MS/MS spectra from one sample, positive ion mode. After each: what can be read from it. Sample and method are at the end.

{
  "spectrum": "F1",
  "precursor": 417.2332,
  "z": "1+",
  "ions": {"60.0448": [4, "C2H6NO+"],"70.0655": [17, "C4H8N+"],"72.0811": [25, "C4H10N+"],"84.0445": 3,"84.0811": [20, "C5H10N+"],"86.0966": [100, "C5H12N+"],"88.0398": 2,"101.0710": 2,"110.0710": [4, "C5H8N3+"],"116.0704": 2,"129.1026": [12, "C6H13N2O+"],"130.0861": [4, "C6H12NO2+"],"143.1181": [14, "C7H15N2O+"],"157.1334": [10, "C8H17N2O+"],"159.1132": 3,"171.1129": [20, "C8H15N2O2+"],"173.1289": [11, "C8H17N2O2+"],"175.1189": [11, "C6H15N4O2+"],"185.1284": 4,"199.1803": 3,"201.1233": 3,"215.1378": 3,"247.1290": [13, "C10H19N2O5+"]}
}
C18H33N4O7+; most likely C18H32N4O7 as [M+H]+. No structure assigned. Class: Polypeptides. Confidence 0.97. Retention 99 s.

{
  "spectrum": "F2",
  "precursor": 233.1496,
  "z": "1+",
  "ions": {"60.0449": [37, "C2H6NO+"],"70.0291": [3, "C3H4NO+"],"70.0655": [6, "C4H8N+"],"86.0966": [100, "C5H12N+"],"87.0554": [6, "C3H7N2O+"],"120.0807": [17, "C8H10N+"],"146.1177": [93, "C7H16NO2+ (C3H5NO2 lost)"],"173.1288": [47, "C8H17N2O2+ (C2H4O2 lost)"],"215.1392": [2, "C10H19N2O3+ (H2O lost)"],"233.1485": [11, "precursor"]}
}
Level 3: related to the [M+H]+ ion of Serylleucine, CC(C)CC(NC(=O)C(N)CO)C(=O)O, with +CH2 (+14.0157 Da). So [M+H]+ of C10H20N2O4. Suggests one more CH2 (methylated form or homolog). The scaffold is a hypothesis. Retention 99 s.

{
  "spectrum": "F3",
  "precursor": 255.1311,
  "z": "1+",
  "ions": {"70.0655": [32, "C4H8N+"],"72.0811": [8, "C4H10N+"],"84.0809": [3, "C5H10N+"],"86.0965": [7, "C5H12N+"],"105.0641": 2,"110.0714": 3,"124.0872": 4,"168.0998": [4, "C7H15NNaO2+ (C3H5NO2 lost)"],"170.0925": 11,"225.1211": [4, "C9H18N2NaO3+ (CH2O lost)"],"247.0848": 2,"255.1317": [100, "precursor"]}
}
C10H20N2NaO4+; most likely C10H20N2O4 as [M+Na]+. No structure assigned. Class: Carboxylic acids and derivatives. Another ion of the same compound would help confirm this. Confidence 0.90. Retention 103 s.

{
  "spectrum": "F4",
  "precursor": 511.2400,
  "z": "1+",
  "ions": {"56.0498": [4, "C3H6N+"],"60.0448": [6, "C2H6NO+"],"70.0655": [33, "C4H8N+"],"71.0691": 4,"72.0811": [21, "C4H10N+"],"74.0604": [6, "C3H8NO+"],"84.0447": [6, "C4H6NO+"],"84.0812": [8, "C5H10N+"],"86.0966": [100, "C5H12N+"],"110.0714": [9, "C5H8N3+"],"112.1121": [22, "C7H14N+"],"120.0805": [6, "C8H10N+"],"121.1313": 5,"124.0872": [21, "C6H10N3+"],"129.1387": [26, "C7H17N2+"],"136.0762": [22, "C8H10NO+"],"142.1227": [26, "C8H16NO+"],"146.0592": 5,"152.1062": 5,"165.0542": [6, "C9H9O3+"],"170.0926": [22, "C7H12N3O2+"],"171.0762": [8, "C7H11N2O3+"],"173.1288": [8, "C8H17N2O2+"],"182.0811": [24, "C9H12NO3+"],"187.1446": [12, "C9H19N2O2+"],"197.1301": 9,"212.1486": 7,"215.1395": [12, "C10H19N2O3+"],"217.0828": [10, "C8H13N2O5+"],"251.1035": [7, "C12H15N2O4+"],"277.7852": 6,"297.1088": [13, "C13H17N2O6+"],"312.1553": [7, "C14H22N3O5+"]}
}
C23H35N4O9+; most likely C23H34N4O9 as [M+H]+. No structure assigned. Class: Polypeptides. Confidence 0.95. Retention 105 s.
Candidates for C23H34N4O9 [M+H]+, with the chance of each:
- CC(C)CC(N)C(=O)NC(C(=O)NC(CC(=O)O)C(=O)NC(Cc1ccc(O)cc1)C(=O)O)C(C)O (in silico): 0.14
- CCC(C)C(N)C(=O)NC(C(=O)NC(CC(=O)O)C(=O)NC(Cc1ccc(O)cc1)C(=O)O)C(C)O (in silico): 0.05
- none of these: 0.81

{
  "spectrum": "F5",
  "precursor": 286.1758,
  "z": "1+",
  "ions": {"56.0500": [16, "C3H6N+"],"70.0655": [73, "C4H8N+"],"72.0811": [35, "C4H10N+"],"84.0810": [62, "C5H10N+"],"86.0965": [95, "C5H12N+"],"110.0710": [15, "C5H8N3+"],"115.0871": [7, "C5H11N2O+"],"116.0708": [100, "C5H10NO2+"],"120.0809": [42, "C8H10N+"],"125.9037": 7,"129.1027": [26, "C6H13N2O+"],"136.0760": [12, "C8H10NO+"],"143.1181": [36, "C7H15N2O+"],"147.1127": [10, "C6H15N2O2+"],"256.0495": 9,"264.0176": 43,"282.0284": 50}
}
C13H24N3O4+; most likely C13H23N3O4 as [M+H]+. No structure assigned. Class: Carboxylic acids and derivatives. Confidence 0.98. Retention 105 s.
Candidates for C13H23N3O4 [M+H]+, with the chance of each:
- Gly-Ile-Pro, CCC(C)C(NC(=O)CN)C(=O)N1CCCC1C(=O)O: 0.33
- CC(C)CC(N)C(=O)NCC(=O)N1CCCC1C(=O)O: 0.04
- Gly-Leu-Pro, CC(C)CC(NC(=O)CN)C(=O)N1CCCC1C(=O)O: 0.04
- none of these: 0.59

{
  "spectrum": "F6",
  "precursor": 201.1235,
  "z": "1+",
  "ions": {"60.0449": [18, "C2H6NO+"],"72.0810": [19, "C4H10N+"],"74.0603": [5, "C3H8NO+"],"84.0445": [13, "C4H6NO+"],"86.0966": [100, "C5H12N+"],"87.0554": [20, "C3H7N2O+"],"87.0998": 3,"88.0396": 3,"101.0713": 3,"102.0550": [22, "C4H8NO2+ (C5H9NO lost)"],"128.1071": [15, "C7H14NO+ (C2H3NO2 lost)"],"138.0914": 2,"141.1021": 3,"142.9195": 2,"155.0817": 3,"155.1179": 2,"155.9752": 3,"156.1021": [4, "C8H14NO2+ (CH3NO lost)"],"173.0932": 2,"173.1287": [51, "C8H17N2O2+ (CO lost)"]}
}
C9H17N2O3+; most likely C9H16N2O3 as [M+H]+. No structure assigned. Class: Carboxylic acids and derivatives. Confidence 0.87. Retention 106 s.
Candidates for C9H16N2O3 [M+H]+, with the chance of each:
- Cyclo-(Ile-Ser), CCC(C)C1NC(=O)C(CO)NC1=O: 0.29
- CC(C)CC1N=C(O)C(CO)N=C1O: 0.19
- none of these: 0.52

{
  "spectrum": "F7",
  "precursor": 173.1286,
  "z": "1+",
  "ions": {"60.0448": [30, "C2H6NO+"],"69.0703": [13, "C5H9+"],"70.0654": [8, "C4H8N+"],"72.0812": [7, "C4H10N+"],"74.0603": [4, "C3H8NO+ (C5H9NO lost)"],"85.0550": 3,"86.0966": [100, "C5H12N+ (C3H5NO2 lost)"],"87.0555": [46, "C3H7N2O+ (C5H10O lost)"],"87.0999": 6,"105.0662": 4,"110.0967": [4, "C7H12N+ (CH5NO2 lost)"],"127.0497": 5,"128.1072": [76, "C7H14NO+ (CH3NO lost)"],"144.1213": 4,"146.0606": 5,"149.9409": 6,"156.1032": 3,"173.1284": [35, "precursor"]}
}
Ion formula C8H17N2O2+; adduct and structure open. Class: Carboxylic acids and derivatives. Confidence 1.00. Retention 108 s.

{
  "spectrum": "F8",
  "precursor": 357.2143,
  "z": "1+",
  "ions": {"70.0655": [100, "C4H8N+"],"72.0811": [43, "C4H10N+"],"83.0606": [4, "C4H7N2+"],"84.0446": [14, "C4H6NO+"],"84.0809": [42, "C5H10N+"],"86.0965": [51, "C5H12N+"],"87.0555": 4,"87.0999": 2,"101.1078": 2,"102.0552": 3,"110.0712": [16, "C5H8N3+"],"112.0873": 3,"114.0913": 4,"116.0708": [11, "C5H10NO2+"],"120.0807": 4,"129.0659": 4,"129.1025": [33, "C6H13N2O+"],"130.0863": [20, "C6H12NO2+"],"143.1184": [5, "C7H15N2O+"],"147.1129": [21, "C6H15N2O2+"],"156.0773": 3,"159.1127": [37, "C7H15N2O2+"],"165.8403": 2,"169.1338": [4, "C9H17N2O+"],"173.1298": 3,"175.1194": [5, "C6H15N4O2+"],"183.1495": [27, "C10H19N2O+"],"187.1076": [11, "C8H15N2O3+"],"196.1444": [10, "C10H18N3O+"],"197.1286": [11, "C10H17N2O2+"],"199.1076": 3,"211.1447": [4, "C11H19N2O2+"],"214.1563": 4,"244.1657": [9, "C11H22N3O3+"],"254.8543": 3,"260.1977": [4, "C12H26N3O3+ (C4H3NO2 lost)"]}
}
C16H29N4O5+; most likely C16H28N4O5 as [M+H]+. No structure assigned. Confidence 0.95. Retention 110 s.

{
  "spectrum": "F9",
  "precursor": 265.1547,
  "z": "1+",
  "ions": {"55.0548": [5, "C4H7+"],"72.0811": [100, "C4H10N+ valine immonium"],"86.0965": [3, "C5H12N+"],"120.0809": [11, "C8H10N+ phenylalanine immonium"],"166.0865": [14, "C9H12NO2+ (piece *NC(Cc1ccccc1)C(=O)O)"],"265.1556": [2, "precursor"]}
}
Valylphenylalanine, C14H20N2O3, [M+H]+, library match (level 2). SMILES c1cccc(CC(NC(=O)C(N)C(C)C)C(=O)O)c1. Compound class: Carboxylic acids and derivatives. Retention 111 s.

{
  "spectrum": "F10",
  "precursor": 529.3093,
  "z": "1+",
  "ions": {"60.9629": 3,"70.0655": [100, "C4H8N+"],"72.0813": [15, "C4H10N+"],"84.0446": [5, "C4H6NO+"],"84.0810": [21, "C5H10N+"],"86.0967": [14, "C5H12N+"],"102.0549": [5, "C4H8NO2+"],"110.0716": [14, "C5H8N3+"],"112.0871": [12, "C5H10N3+"],"115.0865": 4,"116.0709": [5, "C5H10NO2+"],"127.0868": 4,"129.1024": [17, "C6H13N2O+"],"130.0867": [7, "C6H12NO2+"],"134.1136": 3,"136.0760": [5, "C8H10NO+"],"147.1135": [5, "C6H15N2O2+"],"175.1192": [38, "C6H15N4O2+"],"199.1077": [16, "C9H15N2O3+"],"227.1030": [6, "C10H15N2O4+"],"286.1883": [7, "C12H24N5O3+"],"288.2032": 4,"303.2154": [5, "C12H27N6O3+"],"397.2190": 4,"401.2145": [42, "C16H29N6O6+"],"529.3109": [72, "precursor"]}
}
C22H41N8O7+; most likely C22H40N8O7 as [M+H]+. No structure assigned. Class: Polypeptides. Confidence 0.92. Retention 114 s.
Candidates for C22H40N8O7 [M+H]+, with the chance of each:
- N=C(N)NCCCC(NC(=O)C(CCC(=O)O)NC(=O)C1CCCN1)C(=O)NC(CCCCN)C(=O)O (in silico): 0.07
- N=C(N)NCCCC(N)C(=O)N1CCCC1C(=O)NC(CCC(=O)O)C(=O)NC(CCCCN)C(=O)O (in silico): 0.03
- N=C(N)NCCCC(NC(=O)C(CCC(=O)O)NC(=O)C1CCCN1C(=O)C(N)CCCCN)C(=O)O (in silico): 0.03
- none of these: 0.87

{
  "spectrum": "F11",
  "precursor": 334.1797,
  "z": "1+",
  "ions": {"56.0500": 2,"69.0703": 2,"70.0656": [10, "C4H8N+"],"72.0811": [6, "C4H10N+"],"84.0447": [6, "C4H6NO+"],"84.0810": [7, "C5H10N+"],"86.0966": [98, "C5H12N+"],"102.0555": 2,"104.0530": [9, "C4H10NS+"],"110.0714": [10, "C5H8N3+"],"116.0708": 2,"120.0809": 4,"129.1023": [5, "C6H13N2O+"],"133.0319": [4, "C5H9O2S+"],"136.0763": 3,"150.0586": [17, "C5H12NO2S+"],"157.1338": [100, "C8H17N2O+"],"158.1376": 4,"175.1190": 3,"185.1286": [19, "C9H17N2O2+"]}
}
C14H28N3O4S+; most likely C14H27N3O4S as [M+H]+. No structure assigned. Confidence 0.99. Retention 114 s.
Candidates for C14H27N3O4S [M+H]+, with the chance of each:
- Ala-Ile-Met, CCC(C)C(NC(=O)C(C)N)C(=O)NC(CCSC)C(=O)O: 0.30
- Ala-Leu-Met, CSCCC(NC(=O)C(CC(C)C)NC(=O)C(C)N)C(=O)O: 0.08
- none of these: 0.62

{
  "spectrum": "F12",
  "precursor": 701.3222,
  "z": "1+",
  "ions": {"60.0561": 5,"70.0655": [100, "C4H8N+"],"101.0711": 3,"112.0870": [16, "C5H10N3+"],"113.0711": [4, "C5H9N2O+"],"114.1027": 4,"115.0867": [27, "C5H11N2O+"],"116.0709": [11, "C5H10NO2+"],"129.0663": [19, "C5H9N2O2+"],"130.0980": 3,"140.0821": [33, "C6H10N3O+"],"141.0660": 3,"141.1023": [14, "C7H13N2O+"],"155.0815": 4,"158.0923": [27, "C6H12N3O2+"],"159.0768": [4, "C6H11N2O3+"],"169.0974": [5, "C8H13N2O2+"],"173.0565": 3,"175.1192": [48, "C6H15N4O2+"],"212.1399": [5, "C10H18N3O2+"],"229.1303": [5, "C9H17N4O3+"],"231.0598": 3,"244.0928": [12, "C9H14N3O5+"],"255.1454": [59, "C11H19N4O3+"],"256.1483": 3,"272.1729": [13, "C11H22N5O3+"],"288.0817": 5,"295.1028": [5, "C11H19O9+"],"313.1142": 3,"326.1823": 3,"343.2102": 44,"344.2117": 4,"359.1206": 4,"458.2368": 11,"554.8154": 3,"701.3235": [22, "precursor"]}
}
C27H45N10O12+; most likely C27H44N10O12 as [M+H]+. No structure assigned. Confidence 0.94. Retention 115 s.
Candidates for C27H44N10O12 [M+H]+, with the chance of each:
- CC(N)C(=O)NCC(=O)NC(CC(=O)O)C(=O)NC(CC(=O)O)C(=O)NC(C)C(=O)N1CCCC1C(=O)NC(CCCN=C(N)N)C(=O)O: 0.18
- none of these: 0.82

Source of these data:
Organism or sample type: Mus musculus
MS platform: Q Exactive
Study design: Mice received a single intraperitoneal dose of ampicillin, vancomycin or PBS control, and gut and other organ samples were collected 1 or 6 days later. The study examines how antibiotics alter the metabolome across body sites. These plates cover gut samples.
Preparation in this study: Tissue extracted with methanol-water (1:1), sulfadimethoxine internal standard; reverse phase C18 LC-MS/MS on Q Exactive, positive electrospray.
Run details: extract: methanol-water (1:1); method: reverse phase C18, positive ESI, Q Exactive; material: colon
Title: ABX 3D Mouse Plates 1-16
